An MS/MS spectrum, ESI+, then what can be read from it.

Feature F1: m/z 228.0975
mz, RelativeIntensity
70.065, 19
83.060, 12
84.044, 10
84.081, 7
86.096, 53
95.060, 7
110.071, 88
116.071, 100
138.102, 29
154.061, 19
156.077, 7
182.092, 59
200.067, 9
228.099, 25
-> C9H14N3O4+; most likely C9H13N3O4 as [M+H]+. No structure assigned. Likely class: Carboxylic acids and derivatives. Observed at 31 s.

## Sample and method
Sample origin: Homo sapiens
Instrument: Q Exactive
Study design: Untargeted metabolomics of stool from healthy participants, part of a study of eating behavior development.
Extract: ethanol-water (9:1)
Method: C18 RP-UHPLC, Q Exactive, positive mode
Clinical group: healthy
Material: stool
Title: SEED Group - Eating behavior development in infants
